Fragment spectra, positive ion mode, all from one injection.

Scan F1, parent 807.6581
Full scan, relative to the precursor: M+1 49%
184.0733 100 C5H15NO4P+
86.0962 3
Which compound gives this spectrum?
Ion formula C44H92N2O8P+; adduct and structure open. Confidence 1.00. RT 14.6 min. CE 30.

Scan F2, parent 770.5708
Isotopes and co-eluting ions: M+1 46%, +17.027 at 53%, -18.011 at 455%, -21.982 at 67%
629.5493 100 C41H73O4+ (loss of C2H8NO4P)
184.0731 40 C5H15NO4P+
95.0854 13 C7H11+
630.5539 10
81.0698 10 C6H9+
109.1010 8 C8H13+
265.2524 5 C18H33O+
121.1011 5 C9H13+
291.2666 5
97.1009 5 C7H13+
83.0852 4 C6H11+
123.1164 4 C9H15+
135.1171 4
334.3103 3
149.1322 3
137.1323 3
365.3045 2
339.2883 2
Which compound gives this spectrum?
Ion formula C43H81NO8P+; adduct and structure open. Confidence 1.00. RT 14.3 min. CE 30.

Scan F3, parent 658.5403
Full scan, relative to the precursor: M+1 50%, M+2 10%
339.2892 100 C21H39O3+
113.0595 54 C6H9O2+
173.0806 25 C8H13O4+
201.1634 21 C15H21+
359.2580 16 C23H35O3+
95.0853 15 C7H11+
267.2105 13 C20H27+
81.0697 12 C6H9+
121.1010 11 C9H13+
285.2208 10 C20H29O+
131.0852 10 C10H11+
83.0489 10 C5H7O+
109.1009 10 C8H13+
135.1164 10 C10H15+
85.0645 9 C5H9O+
119.0852 9 C9H11+
145.1006 9 C11H13+
97.1010 8 C7H13+
What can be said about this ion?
Tentative composition C41H72NO5+. RT 14.4 min. CE 30.

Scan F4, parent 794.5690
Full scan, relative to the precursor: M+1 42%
653.5504 100 C43H73O4+ (loss of C2H8NO4P)
369.3363 73 C23H45O3+
654.5557 14
95.0853 13 C7H11+
109.1009 9 C8H13+
119.0854 9 C9H11+
91.0541 8 C7H7+
131.0857 8 C10H11+
117.0695 8 C9H9+
201.1640 8 C15H21+
328.2635 7 C22H34NO+
105.0693 7 C8H9+
145.1020 7
93.0698 6 C7H9+
140.0686 6
97.1012 5 C7H13+
123.1166 5 C9H15+
85.1010 5 C6H13+
Which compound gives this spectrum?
phosphatidylethanolamine; PE 40:5; C45H80NO8P; [M+H]+. RT 14.9 min. CE 30.

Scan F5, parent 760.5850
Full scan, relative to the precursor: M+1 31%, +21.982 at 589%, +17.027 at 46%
591.5339 100 C38H71O4+ (loss of C4H12NO4P)
184.0735 52 C5H15NO4P+
170.0577 30 C4H13NO4P+
95.0855 10 C7H11+
83.0855 10 C6H11+
81.0701 9 C6H9+
109.1011 8 C8H13+
592.5370 7
111.1172 6 C8H15+
408.4626 5
Best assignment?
phosphatidylcholine; PC 34:1; C42H82NO8P; [M+H]+. RT 14.4 min. CE 30.

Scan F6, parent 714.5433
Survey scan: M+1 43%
337.2736 100 C21H37O3+
378.2771 21 C19H41NO4P+
95.0854 9 C7H11+
81.0697 8 C6H9+
109.1011 7 C8H13+
280.2992 6 C19H38N+
338.2773 6
293.2824 4 C20H37O+
83.0852 4 C6H11+
121.1010 4 C9H13+
263.2374 4
123.1171 4
93.0699 3
97.1013 3
97.0647 3
135.1169 2
133.1009 2
Which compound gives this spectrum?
Ion formula C40H77NO7P+; adduct and structure open. Likely class: Glycerophospholipids. Confidence 0.99. RT 14.5 min. CE 30.

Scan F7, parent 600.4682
89.0595 100 C4H9O2+
133.0860 99 C6H13O3+
445.9282 42
77.0796 42
221.1769 40 C14H23NO+•
252.2402 39
138.0302 38 C7H6O3+•
423.7847 38
69.9898 37
72.9076 34
Which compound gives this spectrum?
Ion formula C30H66NO10+; adduct and structure open. Confidence 0.94. RT 14.8 min. CE 30.

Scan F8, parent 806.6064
184.0731 100 C5H15NO4P+
665.5497 6 C44H73O4+ (loss of C3H12NO3P)
184.0519 3
86.0963 3
381.3362 3
Identity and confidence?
Ion formula C47H85NO7P+; adduct and structure open. Confidence 0.97. RT 14.2 min. CE 30.

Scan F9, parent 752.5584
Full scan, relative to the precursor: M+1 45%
361.2738 100 C23H37O3+
392.2926 22 C20H43NO4P+
95.0854 10 C7H11+
121.1010 8 C9H13+
294.3154 8 C20H40N+
93.0697 8 C7H9+
81.0697 8 C6H9+
107.0853 7 C8H11+
135.1167 6 C10H15+
109.1009 6 C8H13+
307.2992 5 C21H39O+
362.2762 5
79.0543 5 C6H7+
119.0856 5 C9H11+
133.1015 4
105.0699 4
91.0542 3
88.1121 3
Which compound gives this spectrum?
Ion formula C43H79NO7P+; adduct and structure open. Confidence 1.00. RT 14.6 min. CE 30.

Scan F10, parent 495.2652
439.2031 100 C26H32O4P+ (loss of C4H8)
383.1405 70 C22H24O4P+ (loss of C8H16)
495.2658 67 C30H40O4P+ (precursor)
327.0781 30 C18H16O4P+ (loss of C12H24)
57.0697 7 C4H9+
440.2060 6
55.0296 3
384.1444 3
383.0767 3
Best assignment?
Ion formula C30H40O4P+; adduct and structure open. Possibly formed in the source. Confidence 1.00. RT 14.2 min. CE 30.

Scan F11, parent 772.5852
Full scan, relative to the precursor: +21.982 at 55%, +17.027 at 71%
184.0730 100 C5H15NO4P+
603.5345 49 C39H71O4+ (loss of C4H12NO4P)
631.5558 24
86.0601 14 C4H8NO+
170.0574 13 C4H13NO4P+
185.0768 6
95.0855 6 C7H11+
604.5350 6
81.0699 6 C6H9+
630.5604 5
97.1011 5 C7H13+
109.1010 4 C8H13+
184.0522 4
83.0856 4
121.1010 4
109.0763 3
629.5554 3
122.0272 3
Best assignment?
Ion formula C43H83NO8P+; adduct and structure open. Likely class: Glycerophospholipids. Confidence 0.98. RT 14.3 min. CE 30.

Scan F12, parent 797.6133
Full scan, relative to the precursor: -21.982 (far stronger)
614.5476 100 C38H73NNaO3+ (loss of C5H14NO4P)
738.5392 86 C40H78NNaO7P+ (loss of C3H9N)
797.6136 18 C43H87N2NaO7P+ (precursor)
86.0962 18 C5H12N+
615.5502 11
184.0732 11
146.9817 11 C2H5NaO4P+
739.5398 9
132.1384 5 C7H18NO+
592.5391 3
133.1420 2
299.6703 2
What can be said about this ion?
Likely formula C43H87N2O7P ([M+Na]+, ion C43H87N2NaO7P+). Confidence 0.96. RT 14.3 min. CE 30.

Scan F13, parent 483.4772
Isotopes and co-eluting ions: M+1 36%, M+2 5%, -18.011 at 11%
97.1010 100 C7H13+
111.1167 60 C8H15+
57.0699 51 C4H9+
71.0855 51 C5H11+
83.0854 42 C6H11+
69.0697 39 C5H9+
85.1011 36 C6H13+
125.1323 28 C9H17+
61.0287 21 C2H5O2+
161.0309 16
181.0812 16
Annotation?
Tentative composition C31H63O3+. Likely class: Fatty Acyls. Confidence 0.86. RT 14.9 min. CE 30.

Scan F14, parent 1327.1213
173.0806 100 C8H13O4+
405.4465 6
184.0742 4
166.1596 3
749.7420 3
356.6953 3
139.1485 3
453.1919 3
Identity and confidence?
Likely formula C39H74O7 ([2M+NH4]+, ion C78H152NO14+). This ion alone may not settle the call. Confidence 0.90. RT 14.9 min. CE 30.

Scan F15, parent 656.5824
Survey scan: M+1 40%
113.0594 100 C6H9O2+
173.0807 57 C8H13O4+
83.0491 21 C5H7O+
85.0647 12 C5H9O+
201.0627 11
312.2836 10
232.8680 10
220.1172 9 C9H18NO5+
What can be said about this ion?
Likely formula C39H74O6 ([M+NH4]+, ion C39H78NO6+). Confidence 0.77. RT 14.3 min. CE 30.

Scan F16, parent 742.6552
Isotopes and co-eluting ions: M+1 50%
88.1119 100 C5H14N+
601.5575 5
What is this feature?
Formula only (level 4): ion C44H88NO7+; adduct uncertain. RT 14.9 min. CE 30.

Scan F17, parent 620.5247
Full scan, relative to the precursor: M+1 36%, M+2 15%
325.2735 100 C20H37O3+
335.2592 28 C24H33N+•
88.1117 23
221.8051 21
85.9277 17
79.0281 16
Annotation?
Ion formula C38H70NO5+; adduct and structure open. Confidence 1.00. RT 14.4 min. CE 30.

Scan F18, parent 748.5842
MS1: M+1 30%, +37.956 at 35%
184.0731 100 C5H15NO4P+
86.0963 6 C5H12N+
What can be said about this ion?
Fragments are those of a phosphatidylcholine. Mass fits PC 33:0, C41H82NO8P, as [M+H]+. RT 14.2 min. CE 30.

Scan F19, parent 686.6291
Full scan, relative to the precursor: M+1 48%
113.0595 100 C6H9O2+
173.0802 47 C8H13O4+
83.0491 19 C5H7O+
95.0488 13 C6H7O+
85.0647 13 C5H9O+
199.8871 8
213.9276 8
What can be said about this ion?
Ion C41H84NO6+; neutral C41H80O6, RDBE 2; structure open. RT 14.3 min. CE 30.

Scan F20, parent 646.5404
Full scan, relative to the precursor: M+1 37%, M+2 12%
325.2730 100 C20H37O3+
361.2743 59
287.2373 27 C20H31O+
135.1174 17 C10H15+
95.0854 16 C7H11+
109.1011 13 C8H13+
119.0853 11 C9H11+
81.0697 11 C6H9+
161.1319 10 C12H17+
410.7436 10
417.2165 9
85.8656 8
Which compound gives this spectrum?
Likely formula C40H68O5 ([M+NH4]+, ion C40H72NO5+). Confidence 0.98. RT 14.6 min. CE 30.

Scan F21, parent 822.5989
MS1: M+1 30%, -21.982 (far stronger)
146.9815 100 C2H5NaO4P+
639.5323 76
763.5217 36 C42H77NaO8P+ (loss of C3H9N)
617.5511 27
184.0728 26
86.0963 23 C5H12N+
822.5981 22 C45H86NNaO8P+ (precursor)
640.5377 10
618.5531 4
95.0855 3
815.0948 3
228.8689 3
326.3118 3
What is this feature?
Tentative composition C45H86NNaO8P+. RT 14.3 min. CE 30.

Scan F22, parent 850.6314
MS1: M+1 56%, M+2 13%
184.0733 100 C5H15NO4P+
195.1377 4 C12H19O2+
109.1010 2
Annotation?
Ion formula C49H89NO8P+; adduct and structure open. Confidence 0.98. RT 14.5 min. CE 30.

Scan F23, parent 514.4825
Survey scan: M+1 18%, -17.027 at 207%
97.1012 100 C7H13+
83.0856 85 C6H11+
111.1167 82 C8H15+
88.1123 61
85.1007 47 C6H13+
Annotation?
Ion formula C31H64NO4+; adduct and structure open. Confidence 0.91. RT 14.8 min. CE 30.

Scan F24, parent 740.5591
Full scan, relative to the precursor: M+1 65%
337.2734 100 C21H37O3+
404.2914 18 C21H43NO4P+
95.0857 12 C7H11+
363.2892 10 C23H39O3+
81.0698 9 C6H9+
306.3165 8
121.1013 8 C9H13+
109.1008 7 C8H13+
123.1171 6 C9H15+
337.3242 6
338.2765 5
83.0857 5 C6H11+
97.1012 4 C7H13+
263.2365 4 C18H31O+
149.1316 4
93.0693 3
111.0809 3
381.4664 3
What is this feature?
Ion formula C42H79NO7P+; adduct and structure open. Likely class: Glycerophospholipids. Confidence 0.99. RT 14.9 min. CE 30.

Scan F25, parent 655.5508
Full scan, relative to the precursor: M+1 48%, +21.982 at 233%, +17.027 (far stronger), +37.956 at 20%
113.0595 100 C6H9O2+
173.0806 32 C8H13O4+
83.0490 28 C5H7O+
97.1011 18 C7H13+
95.0489 15 C6H7O+
111.1167 15 C8H15+
85.0649 10 C5H9O+
83.0856 7 C6H11+
125.1330 7 C9H17+
85.1009 5 C6H13+
69.0697 5 C5H9+
71.0858 4
What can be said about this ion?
Likely formula C39H74O7 ([M+H]+, ion C39H75O7+). This ion alone may not settle the call. Confidence 0.90. RT 14.9 min. CE 30.

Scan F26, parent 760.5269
184.0730 100 C5H15NO4P+
185.0767 13
591.5366 6
250.2531 3
97.0759 3
562.5396 3
93.9567 2
What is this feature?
Lipid: PC O-36:8 (C44H74NO7P, [M+H]+). RT 14.2 min. CE 30.

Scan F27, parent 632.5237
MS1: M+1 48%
313.2740 100 C19H37O3+
201.1634 17 C15H21+
81.0696 14 C6H9+
95.0856 13 C7H11+
285.2216 12 C20H29O+
159.1176 12
109.1014 11 C8H13+
131.0855 10 C10H11+
267.2090 9
473.5293 9
71.0852 8 C5H11+
88.1121 8
71.0544 8
Which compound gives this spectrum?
Likely formula C39H66O5 ([M+NH4]+, ion C39H70NO5+). Confidence 0.96. RT 14.3 min. CE 30.

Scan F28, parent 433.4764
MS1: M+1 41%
97.1009 100 C7H13+
111.1167 63 C8H15+
71.0854 61 C5H11+
83.0852 58 C6H11+
69.0697 52 C5H9+
57.0697 49 C4H9+
85.1011 43 C6H13+
125.1324 23 C9H17+
55.0542 13 C4H7+
59.0603 8
81.0695 7 C6H9+
Identity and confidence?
Level 4: C31H61+. RT 14.4 min. CE 30.

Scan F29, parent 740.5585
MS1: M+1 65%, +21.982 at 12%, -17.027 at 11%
337.2733 100 C21H37O3+
404.2919 25 C21H43NO4P+
95.0852 18 C7H11+
339.2891 18 C21H39O3+
351.2897 16 C22H39O3+
81.0701 13 C6H9+
83.0855 12 C6H11+
222.2218 11 C15H28N+
306.3146 10 C21H40N+
97.1020 9 C7H13+
541.4376 8 C32H62O4P+ (loss of C10H17NO3)
166.1664 7
What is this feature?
Ion formula C42H79NO7P+; adduct and structure open. Confidence 0.99. RT 14.5 min. CE 30.

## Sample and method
MS platform: Thermo Orbitrap ID-X Tribrid
Study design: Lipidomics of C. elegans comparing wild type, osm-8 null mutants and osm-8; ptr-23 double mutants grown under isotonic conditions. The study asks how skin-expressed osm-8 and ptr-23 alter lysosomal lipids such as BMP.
Method: positive mode lipidomics, C18
Run type: pooled QC
Run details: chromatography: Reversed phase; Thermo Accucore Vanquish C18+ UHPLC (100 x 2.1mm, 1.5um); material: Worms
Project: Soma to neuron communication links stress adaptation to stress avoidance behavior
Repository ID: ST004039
